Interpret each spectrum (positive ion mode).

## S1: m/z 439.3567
57.0702	9	C4H9+
69.0700	28	C5H9+
83.0855	21	C6H11+
95.0856	11	C7H11+
109.1012	13	C8H13+
143.0856	9	C11H11+
145.1013	10	C11H13+
157.1011	20	C12H13+
159.1168	18	C12H15+
171.1168	14	C13H15+
185.1328	10	C14H17+
269.2264	17	C20H29+ (C10H18O2 lost)
287.2005	11	C19H27O2+ (C11H20 lost)
301.2160	10	C20H29O2+ (C10H18 lost)
311.2732	31	C23H35+ (C7H12O2 lost)
313.2162	100	C21H29O2+ (C9H18 lost)
314.2196	13
327.2318	24	C22H31O2+ (C8H16 lost)
341.2470	15	C23H33O2+ (C7H14 lost)
403.3359	12	C30H43+ (2 H2O lost)
421.3468	18	C30H45O+ (H2O lost)
439.3567	60	C30H47O2+ precursor
Annotation?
The ion is C30H47O2+. Elutes at 8.6 min.

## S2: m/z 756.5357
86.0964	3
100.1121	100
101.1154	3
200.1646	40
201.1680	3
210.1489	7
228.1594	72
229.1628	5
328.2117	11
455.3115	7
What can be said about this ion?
No annotation. Elutes at 8.7 min.

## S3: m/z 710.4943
100.1121	84	C6H14N+
101.1154	3
166.0859	3
200.1646	12	C11H22NO2+
210.1489	56	C12H20NO2+
211.1523	4
214.1801	18	C12H24NO2+
224.1644	100	C13H22NO2+
225.1678	7
228.1594	26	C12H22NO3+
242.1750	47	C13H24NO3+
243.1782	3
342.2272	12	C18H32NO5+
356.2427	5	C19H34NO5+
456.2951	2
469.3271	4
583.3953	9	C31H55N2O8+ (C7H13NO lost)
710.4927	3	C38H68N3O9+ precursor
Annotation?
C38H68N3O9+; most likely C38H67N3O9 as [M+H]+. No structure assigned. Class: Peptidomimetics. Elutes at 8.6 min.

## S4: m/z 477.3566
57.0702	20	C4H9+
69.0700	100	C5H9+
81.0700	12	C6H9+
83.0855	31	C6H11+
95.0855	15	C7H11+
109.1013	10	C8H13+
125.1326	17	C9H17+
143.0704	17	C7H11O3+
147.1169	8	C11H15+
198.1490	16
253.1953	11	C19H25+
261.1849	9	C17H25O2+
285.1851	21
285.2214	18	C20H29O+ (C9H20O4 lost)
303.1955	38	C19H27O3+ (C10H22O2 lost)
309.2789	92	C20H37O2+ (C9H12O3 lost)
310.2823	32
317.2471	9	C21H33O2+ (C8H16O3 lost)
321.2057	14	C19H29O4+ (C10H20O lost)
409.3102	9	C28H41O2+ (CH8O3 lost)
427.3206	34	C28H43O3+ (CH6O2 lost)
445.3312	13	C28H45O4+ (CH4O lost)
Annotation?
The ion is C29H49O5+. Elutes at 8.6 min.

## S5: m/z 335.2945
69.0700	2
81.0699	4
83.0855	3
95.0856	4	C7H11+
99.0805	100	C6H11O+
100.0837	3
109.1012	3
121.1013	2
127.0754	52	C7H11O2+
229.9594	3
277.2527	11	C19H33O+ (C3H6O lost)
294.0498	6
295.0568	2
335.2949	4	C22H39O2+ precursor
What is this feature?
The ion is C22H39O2+. Elutes at 8.6 min.

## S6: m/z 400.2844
95.0855	26	C7H11+
105.0699	20	C8H9+
107.0856	25	C8H11+
109.1012	20	C8H13+
119.0856	27	C9H11+
145.1012	32	C11H13+
147.1167	17	C11H15+
149.1325	21	C11H17+
156.1019	66	C8H14NO2+
168.1019	19	C9H14NO2+
182.1175	20	C10H16NO2+
187.1481	27	C14H19+
196.0969	28	C10H14NO3+
196.1333	17	C11H18NO2+
198.1125	28	C10H16NO3+
200.0918	83
201.1638	90	C15H21+ (C10H17NO3 lost)
203.1794	33	C15H23+ (C10H15NO3 lost)
219.2106	19	C16H27+ (C9H11NO3 lost)
382.2751	88	C25H36NO2+ (H2O lost)
383.2788	17
400.2870	100	C25H38NO3+ precursor
Best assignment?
C25H38NO3+; most likely C25H37NO3 as [M+H]+. No structure assigned. Elutes at 8.4 min.
Structure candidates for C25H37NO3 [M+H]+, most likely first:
  CC=C(C)C1C(C)=CC2CCCC(C)C2C1C(=O)C1=C(O)C(C(C)C)N(C)C1=O: 0.30
  CC=C(C)C1C(C)=CC2CCCC(C)C2C1C(O)=C1C(=O)NC(C(C)CC)C1=O (in silico): 0.04
  something else: 0.66

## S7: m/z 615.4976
67.0544	35	C5H7+
69.0700	21	C5H9+
79.0543	12	C6H7+
81.0699	52	C6H9+
83.0855	19	C6H11+
93.0699	24	C7H9+
95.0856	45	C7H11+
105.0699	14	C8H9+
107.0856	19	C8H11+
109.1012	23	C8H13+
119.0856	15	C9H11+
121.1012	25	C9H13+
123.1168	15	C9H15+
133.1013	16	C10H13+
135.1169	19	C10H15+
147.1169	14	C11H15+
161.1325	14	C12H17+
261.2213	12	C18H29O+
335.2578	15	C21H35O3+
337.2328	12
597.4491	14
615.5041	100	C39H67O5+ precursor
What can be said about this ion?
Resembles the [M+H]+ spectrum of DG 36:6 (m/z 613.4827); the precursor differs by +H2. Ion C39H67O5+, neutral C39H66O5. Most simply two more hydrogens (a reduced form), position undetermined. The link is tentative. Elutes at 8.6 min.

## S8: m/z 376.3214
57.0702	6	C4H9+
69.0700	22	C5H9+
81.0699	10	C6H9+
83.0855	11	C6H11+
95.0855	17	C7H11+
97.1012	5	C7H13+
102.0914	5
107.0856	6	C8H11+
109.1012	6	C8H13+
121.0648	6	C8H9O+
121.1012	5	C9H13+
123.0805	11	C8H11O+
123.1169	5	C9H15+
124.1121	4
140.1070	5
156.1019	6	C8H14NO2+
159.1168	6	C12H15+
251.1790	5
285.2575	6	C21H33+ (C3H9NO2 lost)
303.2681	100	C21H35O+ (C3H7NO lost)
304.2715	14
358.3104	4	C24H40NO+ (H2O lost)
What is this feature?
The ion is C24H42NO2+. Elutes at 8.5 min.

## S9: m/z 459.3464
57.0702	20	C4H9+
69.0700	100	C5H9+
81.0699	11	C6H9+
83.0855	32	C6H11+
95.0855	10	C7H11+
105.0699	7	C8H9+
107.0856	7	C8H11+
109.1012	9	C8H13+
119.0856	7	C9H11+
125.1325	17	C9H17+
145.1013	7	C11H13+
147.1167	7	C11H15+
159.1168	6	C12H15+
161.1324	25	C12H17+
168.1018	11
261.1848	7	C17H25O2+ (C12H22O2 lost)
285.1852	22	C19H25O2+ (C10H22O2 lost)
317.2112	14	C20H29O3+ (C9H18O lost)
409.3096	6	C28H41O2+ (CH6O2 lost)
410.2679	6
428.2789	19
441.3383	10	C29H45O3+ (H2O lost)
Identity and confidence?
The ion is C29H47O4+. Elutes at 8.4 min.

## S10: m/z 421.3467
57.0702	7	C4H9+
69.0700	10	C5H9+
71.0856	9	C5H11+
81.0700	6	C6H9+
83.0855	8	C6H11+
95.0855	8	C7H11+
107.0855	7	C8H11+
109.1012	8	C8H13+
123.1169	5	C9H15+
157.1012	6	C12H13+
169.1012	5	C13H13+
171.1169	6	C13H15+
183.1169	5	C14H15+
225.1639	6	C17H21+ (C13H24O lost)
251.1795	6	C19H23+ (C11H22O lost)
267.2107	9	C20H27+ (C10H18O lost)
277.1951	8	C21H25+ (C9H20O lost)
295.2062	10	C21H27O+ (C9H18 lost)
297.2216	6	C21H29O+ (C9H16 lost)
307.2418	6	C23H31+ (C7H14O lost)
403.3360	19	C30H43+ (H2O lost)
421.3466	100	C30H45O+ precursor
What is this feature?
The ion is C30H45O+. Class: Steroids and steroid derivatives. Elutes at 8.6 min.

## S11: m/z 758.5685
60.0810	2
86.0964	12	C5H12N+
100.1121	65	C6H14N+
101.1153	4
124.9998	4
184.0733	100	C5H15NO4P+
184.1695	21	C11H22NO+
185.0769	3
185.1730	3
200.1645	3
210.1489	3
212.1644	57	C12H22NO2+
213.1678	10
214.1442	2
214.1810	2
228.1594	7	C12H22NO3+
242.1750	6	C13H24NO3+
312.2168	3
439.3161	2
Identity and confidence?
Fragments are those of a phosphatidylcholine. Mass fits PC 34:2, C42H80NO8P, as [M+H]+. Only the total of carbons and double bonds is known. Elutes at 8.5 min.

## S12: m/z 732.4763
100.1121	8	C6H14N+
101.1155	2
184.0733	2	C10H11NNaO+
184.1696	2	C11H22NO+
185.1733	1
196.1694	1	C12H22NO+
210.1488	2	C12H20NO2+
212.1647	4	C12H22NO2+
213.1678	3
224.1644	2	C13H22NO2+
232.1303	3
246.1464	6	C13H21NNaO2+
264.1570	2	C13H23NNaO3+
364.2092	16
365.2120	2
378.2248	9
379.2278	1
382.2198	2
491.3111	1
605.3771	6
606.3822	1
732.4760	100	C38H67N3NaO9+ precursor
Annotation?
C38H67N3NaO9+; most likely C38H67N3O9 as [M+Na]+. No structure assigned. Class: Peptidomimetics. This ion alone may not settle the call. Elutes at 8.6 min.

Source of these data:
Organism or sample type: Alternaria
Mass spectrometer: Q Exactive
Time: 3 weeks
Extract: ethyl acetate
Material: fungal culture extract
Method: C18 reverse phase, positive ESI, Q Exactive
Dataset: Chemical and Genetic Fungal Diversity
Tags: LCMS, ALTERNARIA
